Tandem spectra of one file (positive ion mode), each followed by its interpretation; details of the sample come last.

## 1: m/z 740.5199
91.054: 9 C7H7+
93.069: 6 C7H9+
95.085: 16 C7H11+
105.069: 8 C8H9+
107.085: 5 C8H11+
109.101: 10 C8H13+
119.085: 13 C9H11+
121.101: 6 C9H13+
123.117: 6 C9H15+
131.085: 5 C10H11+
133.101: 10 C10H13+
147.117: 5 C11H15+
184.073: 17 C5H15NO4P+
203.179: 17 C15H23+
239.237: 12 C16H31O+
269.226: 5 C20H29+
282.279: 4 C18H36NO+
313.273: 100 C19H37O3+
330.279: 11 C22H36NO+
361.274: 4 C23H37O3+
367.284: 8 C22H39O4+
599.503: 95 C39H67O4+ (C2H8NO4P lost)
Annotation: Ion formula C41H75NO8P+; adduct and structure open. Confidence 1.00. RT 19.5 min.

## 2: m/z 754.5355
93.070: 6 C7H9+
95.085: 11 C7H11+
107.085: 7 C8H11+
109.101: 8 C8H13+
119.085: 4 C9H11+
121.101: 10 C9H13+
135.117: 9 C10H15+
146.982: 9
149.133: 4 C11H17+
184.073: 20 C5H15NO4P+
191.179: 8 C14H23+
257.226: 5 C19H29+
265.252: 8 C18H33O+
318.279: 5 C21H36NO+
325.274: 8 C20H37O3+
327.289: 21 C20H39O3+
339.289: 59 C21H39O3+
393.300: 4
570.522: 12
571.524: 8
613.518: 100 C40H69O4+ (C2H8NO4P lost)
694.515: 5 C40H73NO6P+ (C2H4O2 lost)
Annotation: Ion formula C42H77NO8P+; adduct and structure open. Confidence 0.99. RT 20.0 min.

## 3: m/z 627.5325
91.054: 20 C7H7+
93.070: 12 C7H9+
95.085: 34 C7H11+
97.101: 12 C7H13+
105.070: 18 C8H9+
107.085: 8 C8H11+
109.101: 20 C8H13+
111.117: 6 C8H15+
117.070: 8 C9H9+
119.085: 25 C9H11+
121.101: 11 C9H13+
123.117: 11 C9H15+
131.086: 11 C10H11+
133.101: 20 C10H13+
145.101: 6 C11H13+
147.117: 9 C11H15+
171.117: 6 C13H15+
203.179: 23 C15H23+
267.268: 7 C18H35O+
341.305: 100 C21H41O3+
395.315: 11 C24H43O4+
627.534: 38 C41H71O4+ (precursor)
Annotation: Likely formula C41H72O5 ([M+H-H2O]+, ion C41H71O4+). Confidence 0.95. RT 21.2 min.

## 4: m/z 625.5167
91.054: 34 C7H7+
93.070: 30 C7H9+
95.085: 65 C7H11+
97.101: 24 C7H13+
105.070: 30 C8H9+
107.085: 21 C8H11+
109.101: 34 C8H13+
117.070: 13 C9H9+
119.086: 38 C9H11+
121.101: 37 C9H13+
123.117: 15 C9H15+
131.085: 16 C10H11+
133.101: 32 C10H13+
135.117: 28 C10H15+
145.101: 10 C11H13+
147.117: 15 C11H15+
149.132: 17 C11H17+
203.180: 27 C15H23+
265.253: 21 C18H33O+
339.289: 100 C21H39O3+
393.300: 12 C24H41O4+
625.518: 30 C41H69O4+ (precursor)
Annotation: Ion formula C41H69O4+; adduct and structure open. Confidence 0.98. RT 19.5 min.

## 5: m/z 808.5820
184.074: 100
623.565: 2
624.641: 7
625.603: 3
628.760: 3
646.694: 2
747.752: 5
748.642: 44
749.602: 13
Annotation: Lipid: PC 38:5 (C46H82NO8P, [M+H]+). Only the total of carbons and double bonds is known. RT 19.7 min.

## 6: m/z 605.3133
159.080: 9 C11H11O+
193.041: 9
197.133: 3
213.164: 12 C16H21+
215.143: 27 C15H19O+
223.052: 25 C11H12O3P+
225.068: 4
241.063: 9
243.174: 11 C17H23O+
271.206: 56 C19H27O+
279.114: 100 C15H20O3P+
281.130: 4
297.125: 15
335.177: 42 C19H28O3P+
343.086: 10
361.097: 7
399.149: 4
417.159: 4
437.128: 4
493.190: 8
549.253: 4
605.316: 54 C33H51O6P2+ (precursor)
Annotation: Neutral formula C33H50O6P2 ([M+H]+); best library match Bis (2,4-di-tert-butylphenyl) pentaerythritol diphosphite, SMILES P1(Oc2ccc(C(C)(C)C)cc2C(C)(C)C)OCC2(COP(Oc3ccc(C(C)(C)C)cc3C(C)(C)C)OC2)CO1. RT 20.5 min.

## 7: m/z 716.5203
95.085: 9 C7H11+
97.101: 4
109.101: 6 C8H13+
111.080: 3
111.117: 2
121.101: 8 C9H13+
123.117: 4 C9H15+
135.117: 8 C10H15+
137.132: 3
149.132: 4
184.073: 15 C5H15NO4P+
219.211: 5 C16H27+
237.221: 4 C16H29O+
239.237: 2
247.242: 2
263.237: 2
265.253: 6 C18H33O+
280.263: 3
306.279: 2
311.258: 2
339.289: 14 C21H39O3+
575.503: 100 C37H67O4+ (C2H8NO4P lost)
Annotation: Ion formula C39H75NO8P+; adduct and structure open. Likely class: Glycerophospholipids. Confidence 1.00. RT 19.7 min.

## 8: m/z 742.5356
93.070: 2
95.085: 8 C7H11+
97.101: 3
107.085: 2
109.101: 6 C8H13+
121.101: 5 C9H13+
123.117: 3
135.117: 4
137.133: 2
149.132: 2
163.148: 3
184.073: 58 C5H15NO4P+
239.237: 2
245.226: 2
247.242: 2
263.237: 2
265.252: 5 C18H33O+
306.279: 3
332.294: 2
337.274: 3
339.289: 13 C21H39O3+
601.519: 100 C39H69O4+ (C2H8NO4P lost)
Annotation: Ion formula C41H77NO8P+; adduct and structure open. Confidence 1.00. RT 20.2 min.

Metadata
Source: Homo sapiens
Instrument: LTQ Orbitrap Velos
Preparation in this study: Lipids extracted from cell monolayers by chloroform/methanol (MPLEx); lipid phase analysed by LC-MS/MS on an LTQ Orbitrap Velos, positive mode.
Material: hepatocarcinoma cell line cells
Time: 48 h
Treatment: Ebola virus infection
Extract: chloroform/methanol lipid phase (MPLEx)
Method: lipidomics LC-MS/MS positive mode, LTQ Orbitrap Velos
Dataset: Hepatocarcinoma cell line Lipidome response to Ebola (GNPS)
